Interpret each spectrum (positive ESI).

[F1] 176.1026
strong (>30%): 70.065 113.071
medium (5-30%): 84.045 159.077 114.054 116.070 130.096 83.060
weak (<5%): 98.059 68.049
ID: [M+H]+ of C6H13N3O3. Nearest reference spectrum Citrulline, NC(=O)NCCCC(N)C(=O)O; the fit is partial, so an isomer is as likely. Class: Organic acids and derivatives > Carboxylic acids and derivatives. Eluted at 0.3 min.
Fragment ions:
116.070 C5H10NO2+ loss of CH4N2O
114.054 C5H8NO2+ loss of CH6N2O
113.071 C5H9N2O+ loss of CH5NO2
70.065 C4H8N+

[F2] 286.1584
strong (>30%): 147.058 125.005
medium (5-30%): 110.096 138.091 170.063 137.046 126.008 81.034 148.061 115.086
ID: Likely formula C13H23N3O2S ([M+H]+, ion C13H24N3O2S+). Estimated probability 0.98. Eluted at 0.3 min.
Chance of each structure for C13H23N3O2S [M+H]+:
CNC(C=O)NCCSCc1ccc(CN(C)C)o1 (0.08)
CN(C)Cc1ccc(CSCCNC(=O)N(C)C)o1 (in silico) (0.06)
not listed (0.86)
Fragment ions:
170.063 C8H12NOS+
147.058 C5H11N2OS+
138.091 C8H12NO+
125.005 C6H5OS+
115.086 C5H11N2O+
110.096 C7H12N+
81.034 C5H5O+

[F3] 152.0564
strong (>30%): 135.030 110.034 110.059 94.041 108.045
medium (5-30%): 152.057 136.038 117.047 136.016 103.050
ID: Ion formula C5H6N5O+; adduct and structure open. Likely class: Imidazopyrimidines. Estimated probability 1.00. Eluted at 0.4 min.
Fragment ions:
152.057 C5H6N5O+ precursor
135.030 C5H3N4O+ loss of NH3
110.034 C4H4N3O+ loss of CH2N2
94.041 C4H4N3+ loss of CH2N2O

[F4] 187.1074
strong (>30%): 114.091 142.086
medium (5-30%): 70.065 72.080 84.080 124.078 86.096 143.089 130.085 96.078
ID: Likely formula C8H14N2O3 ([M+H]+, ion C8H15N2O3+). Likely class: Carboxylic acids and derivatives. Estimated probability 0.92. Eluted at 0.5 min.
Fragment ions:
142.086 C7H12NO2+ loss of CH3NO
130.085 C6H12NO2+ loss of C2H3NO
114.091 C6H12NO+ loss of C2H3NO2
86.096 C5H12N+
84.080 C5H10N+
72.080 C4H10N+
70.065 C4H8N+

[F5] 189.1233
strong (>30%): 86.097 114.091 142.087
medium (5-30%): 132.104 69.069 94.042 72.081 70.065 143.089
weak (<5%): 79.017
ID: Likely formula C8H16N2O3 ([M+H]+, ion C8H17N2O3+). Likely class: Carboxylic acids and derivatives. Estimated probability 0.91. Eluted at 0.6 min.
Chance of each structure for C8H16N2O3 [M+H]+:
Gly-Leu, CC(C)CC(NC(=O)CN)C(=O)O (0.24)
Gly-Ile, CCC(C)C(NC(=O)CN)C(=O)O (0.03)
not listed (0.73)
Fragment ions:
142.087 C7H12NO2+ loss of CH5NO
114.091 C6H12NO+ loss of C2H5NO2
86.097 C5H12N+
79.017 C5H3O+
72.081 C4H10N+
70.065 C4H8N+
69.069 C5H9+

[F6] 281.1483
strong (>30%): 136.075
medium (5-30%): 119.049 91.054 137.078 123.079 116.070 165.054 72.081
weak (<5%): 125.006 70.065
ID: Ion formula probably C14H21N2O4+. Estimated probability 0.80. Eluted at 0.6 min.
Fragment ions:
165.054 C9H9O3+
136.075 C8H10NO+
123.079 C8H11O+
119.049 C8H7O+
116.070 C5H10NO2+
91.054 C7H7+
72.081 C4H10N+
70.065 C4H8N+

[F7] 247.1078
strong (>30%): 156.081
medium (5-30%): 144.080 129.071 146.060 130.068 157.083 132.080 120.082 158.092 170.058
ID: Likely formula C13H14N2O3 ([M+H]+, ion C13H15N2O3+). Estimated probability 0.96. Eluted at 1.4 min.
Chance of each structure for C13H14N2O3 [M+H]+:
O=C(O)C1Cc2c([nH]c3ccccc23)C(CO)N1 (0.38)
3-(2-acetyl-1H-indol-3-yl)-2-aminopropanoic acid, CC(=O)c1[nH]c2ccccc2c1CC(N)C(=O)O (0.04)
3-(3-acetylindol-3-yl)-2-aminopropanoic acid, CC(=O)C1(CC(N)C(=O)O)C=Nc2ccccc21 (0.03)
not listed (0.55)
Fragment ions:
170.058 C11H8NO+ loss of C2H7NO2
156.081 C11H10N+ loss of C2H5NO3
146.060 C9H8NO+
144.080 C10H10N+
132.080 C9H10N+

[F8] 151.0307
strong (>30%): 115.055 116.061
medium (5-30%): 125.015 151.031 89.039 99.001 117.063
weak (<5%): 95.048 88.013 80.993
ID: Ion formula C9H8Cl+; adduct and structure open. Estimated probability 0.99. Eluted at 1.7 min.
Fragment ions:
151.031 C9H8Cl+ precursor
125.015 C7H6Cl+ loss of C2H2
115.055 C9H7+ loss of HCl
89.039 C7H5+ loss of C2H3Cl

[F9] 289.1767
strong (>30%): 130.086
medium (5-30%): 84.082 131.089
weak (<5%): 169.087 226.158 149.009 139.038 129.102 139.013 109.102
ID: Likely formula C13H24N2O5 ([M+H]+, ion C13H25N2O5+). Likely class: Carboxylic acids and derivatives. Estimated probability 0.97. Eluted at 1.8 min.
Fragment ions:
169.087 C9H13O3+
130.086 C6H12NO2+
84.082 C5H10N+

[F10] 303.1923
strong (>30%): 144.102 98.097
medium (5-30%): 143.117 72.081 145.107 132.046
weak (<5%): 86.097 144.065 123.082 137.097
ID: Likely formula C14H26N2O5 ([M+H]+, ion C14H27N2O5+). Likely class: Carboxylic acids and derivatives. Estimated probability 0.91. Eluted at 2.7 min.
Fragment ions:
144.102 C7H14NO2+
143.117 C7H15N2O+
98.097 C6H12N+
86.097 C5H12N+
72.081 C4H10N+

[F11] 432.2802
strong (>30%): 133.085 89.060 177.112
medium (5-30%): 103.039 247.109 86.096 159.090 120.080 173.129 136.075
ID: Ion formula C18H42NO10+; adduct and structure open. Another ion of the same compound would help confirm this. Estimated probability 0.94. Eluted at 3.5 min.
Fragment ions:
177.112 C8H17O4+
133.085 C6H13O3+
103.039 C4H7O3+
89.060 C4H9O2+

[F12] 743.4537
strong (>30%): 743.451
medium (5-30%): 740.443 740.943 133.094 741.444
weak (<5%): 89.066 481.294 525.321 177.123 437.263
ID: Unassigned. Eluted at 4.5 min.

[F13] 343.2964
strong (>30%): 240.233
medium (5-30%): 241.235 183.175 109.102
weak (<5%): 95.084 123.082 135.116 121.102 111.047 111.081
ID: Ion formula C19H39N2O3+; adduct and structure open. Likely class: Carboxylic acids and derivatives. Estimated probability 1.00. Eluted at 5.7 min.
Fragment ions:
240.233 C15H30NO+
183.175 C12H23O+
109.102 C8H13+
95.084 C7H11+

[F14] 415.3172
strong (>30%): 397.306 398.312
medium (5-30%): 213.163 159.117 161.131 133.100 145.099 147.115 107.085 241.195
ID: Ion formula C27H43O3+; adduct and structure open. Likely class: Steroids and steroid derivatives. Estimated probability 1.00. Eluted at 5.9 min.
Fragment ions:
397.306 C27H41O2+ loss of H2O
241.195 C18H25+
213.163 C16H21+
161.131 C12H17+
159.117 C12H15+
147.115 C11H15+
145.099 C11H13+
133.100 C10H13+
107.085 C8H11+

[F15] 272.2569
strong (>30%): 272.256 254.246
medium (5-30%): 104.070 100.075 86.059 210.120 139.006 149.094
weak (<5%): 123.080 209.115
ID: Likely formula C16H33NO2 ([M+H]+, ion C16H34NO2+). Estimated probability 0.77. Eluted at 5.9 min.
Fragment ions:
272.256 C16H34NO2+ precursor
254.246 C16H32NO+ loss of H2O
123.080 C8H11O+
104.070 C4H10NO2+
100.075 C5H10NO+
86.059 C4H8NO+

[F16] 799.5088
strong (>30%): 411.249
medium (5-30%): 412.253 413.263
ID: Ion formula C48H72NaO8+; adduct and structure open. Likely class: Steroids and steroid derivatives. Estimated probability 1.00. Eluted at 6.2 min.

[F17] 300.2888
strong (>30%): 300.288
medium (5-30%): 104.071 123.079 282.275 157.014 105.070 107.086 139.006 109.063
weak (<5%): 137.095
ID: Ion formula C18H38NO2+; adduct and structure open. Estimated probability 0.92. Eluted at 6.6 min.
Fragment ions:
300.288 C18H38NO2+ precursor
137.095 C9H13O+
123.079 C8H11O+
109.063 C7H9O+
107.086 C8H11+
105.070 C8H9+
104.071 C4H10NO2+

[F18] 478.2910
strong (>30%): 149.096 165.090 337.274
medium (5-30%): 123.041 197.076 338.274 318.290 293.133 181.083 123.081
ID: Lipid: LPE 18:2 (C23H44NO7P, [M+H]+). Eluted at 6.7 min.
Fragment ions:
337.274 C21H37O3+
181.083 C10H13O3+
165.090 C10H13O2+
149.096 C10H13O+
123.081 C8H11O+

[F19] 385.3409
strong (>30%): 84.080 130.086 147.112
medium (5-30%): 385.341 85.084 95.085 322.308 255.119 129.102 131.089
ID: Tentative: Lys-C16:0 (C22H44N2O3, [M+H]+), CCCCCCCCCCCCCCCC(=O)NC(CCCCN)C(=O)O, or a close isomer. Chain isomers are possible. Belongs to Carboxylic acids and derivatives. Eluted at 6.9 min.
Fragment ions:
385.341 C22H45N2O3+ precursor
322.308 C21H40NO+ loss of CH5NO2
147.112 C6H15N2O2+
130.086 C6H12NO2+
129.102 C6H13N2O+
95.085 C7H11+
84.080 C5H10N+

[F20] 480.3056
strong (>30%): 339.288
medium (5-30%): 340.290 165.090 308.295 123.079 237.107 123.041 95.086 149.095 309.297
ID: Level 3: LPE 18:1 | C23H46NO7P | [M+H]+. Eluted at 7.1 min.
Fragment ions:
339.288 C21H39O3+
308.295 C20H38NO+
165.090 C10H13O2+
149.095 C10H13O+
123.079 C8H11O+
95.086 C7H11+

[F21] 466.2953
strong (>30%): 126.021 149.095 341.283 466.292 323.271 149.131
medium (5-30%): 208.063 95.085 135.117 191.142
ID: Ion formula C26H44NO4S+; adduct and structure open. Likely class: Steroids and steroid derivatives. Estimated probability 1.00. Eluted at 7.5 min.
Fragment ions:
466.292 C26H44NO4S+ precursor
323.271 C24H35+
208.063 C7H14NO4S+
191.142 C13H19O+
149.131 C11H17+
149.095 C10H13O+
135.117 C10H15+
126.021 C2H8NO3S+
95.085 C7H11+

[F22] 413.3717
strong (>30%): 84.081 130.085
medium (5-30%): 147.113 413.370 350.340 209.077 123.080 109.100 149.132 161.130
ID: C24H48N2O3, [M+H]+: Lys-C18:0 or an isomer (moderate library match). O=C(O)C(CCCCN)NC(=O)CCCCCCCCCCCCCCCCC Branching and double-bond position are not determined by this spectrum. Eluted at 7.5 min.
Fragment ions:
413.370 C24H49N2O3+ precursor
350.340 C23H44NO+ loss of CH5NO2
147.113 C6H15N2O2+
130.085 C6H12NO2+
109.100 C8H13+
84.081 C5H10N+

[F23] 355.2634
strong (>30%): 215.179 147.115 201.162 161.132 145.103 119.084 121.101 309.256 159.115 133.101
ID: Ion formula C24H35O2+; adduct and structure open. Estimated probability 0.99. Eluted at 7.7 min.
Fragment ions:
309.256 C23H33+ loss of CH2O2
215.179 C16H23+
201.162 C15H21+
161.132 C12H17+
159.115 C12H15+
147.115 C11H15+
133.101 C10H13+
121.101 C9H13+
119.084 C9H11+

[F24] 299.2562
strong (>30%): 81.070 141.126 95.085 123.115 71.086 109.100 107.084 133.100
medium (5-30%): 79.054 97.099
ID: Ion formula C18H35O3+; adduct and structure open. Likely class: Fatty Acyls. Estimated probability 1.00. Eluted at 7.8 min.
Fragment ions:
141.126 C9H17O+
133.100 C10H13+
123.115 C9H15+
109.100 C8H13+
107.084 C8H11+
97.099 C7H13+
95.085 C7H11+
81.070 C6H9+
79.054 C6H7+
71.086 C5H11+

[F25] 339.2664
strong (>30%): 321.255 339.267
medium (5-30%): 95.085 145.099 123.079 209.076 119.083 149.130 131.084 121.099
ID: Ion formula probably C24H35O+. Estimated probability 0.54. Eluted at 7.8 min.
Fragment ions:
339.267 C24H35O+ precursor
321.255 C24H33+ loss of H2O
145.099 C11H13+
131.084 C10H11+
123.079 C8H11O+
121.099 C9H13+
95.085 C7H11+

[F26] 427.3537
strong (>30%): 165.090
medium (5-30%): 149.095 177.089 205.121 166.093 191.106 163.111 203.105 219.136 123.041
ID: Ion formula C29H47O2+; adduct and structure open. Likely class: Prenol lipids. Estimated probability 0.94. Eluted at 8.6 min.
Chance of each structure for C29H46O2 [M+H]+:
CC(C)=CCCC(C)=CCCC(C)CCCC1(C)CCc2c(C)c(O)c(C)c(C)c2O1 (0.42)
not listed (0.58)
Fragment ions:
219.136 C14H19O2+
205.121 C13H17O2+
203.105 C13H15O2+
191.106 C12H15O2+
177.089 C11H13O2+
165.090 C10H13O2+
163.111 C11H15O+
149.095 C10H13O+

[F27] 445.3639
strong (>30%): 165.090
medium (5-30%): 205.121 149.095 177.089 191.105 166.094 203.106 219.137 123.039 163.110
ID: Ion formula C29H49O3+; adduct and structure open. Likely class: Prenol lipids. Estimated probability 1.00. Eluted at 8.6 min.
Fragment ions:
219.137 C14H19O2+
205.121 C13H17O2+
203.106 C13H15O2+
191.105 C12H15O2+
177.089 C11H13O2+
165.090 C10H13O2+
163.110 C11H15O+
149.095 C10H13O+

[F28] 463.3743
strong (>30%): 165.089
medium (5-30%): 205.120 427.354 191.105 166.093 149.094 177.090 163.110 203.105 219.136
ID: Likely formula C29H50O4 ([M+H]+, ion C29H51O4+). Likely class: Prenol lipids. Estimated probability 0.98. Eluted at 8.7 min.
Chance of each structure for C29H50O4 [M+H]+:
Cc1c(C)c2c(c(C)c1O)CCC(C)(CCCC(C)CCCC(C)(O)CCCC(C)(C)O)O2 (0.22)
Cc1c(C)c2c(c(C)c1O)CCC(C)(CCCC(C)CC(O)CC(C)CCCC(C)(C)O)O2 (0.05)
CC1=C(C)C(=O)C(CCC(C)(O)CCCC(C)CCCC(C)CCCC(C)CO)=C(C)C1=O (0.04)
not listed (0.69)
Fragment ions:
427.354 C29H47O2+ loss of 2 H2O
219.136 C14H19O2+
205.120 C13H17O2+
203.105 C13H15O2+
191.105 C12H15O2+
177.090 C11H13O2+
165.089 C10H13O2+
163.110 C11H15O+
149.094 C10H13O+

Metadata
Sample origin: Homo sapiens
MS platform: maXis
Extract: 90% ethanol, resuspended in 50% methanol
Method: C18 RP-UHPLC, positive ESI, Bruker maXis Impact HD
Material: feces (swab extract)
Project: feeding study
Repository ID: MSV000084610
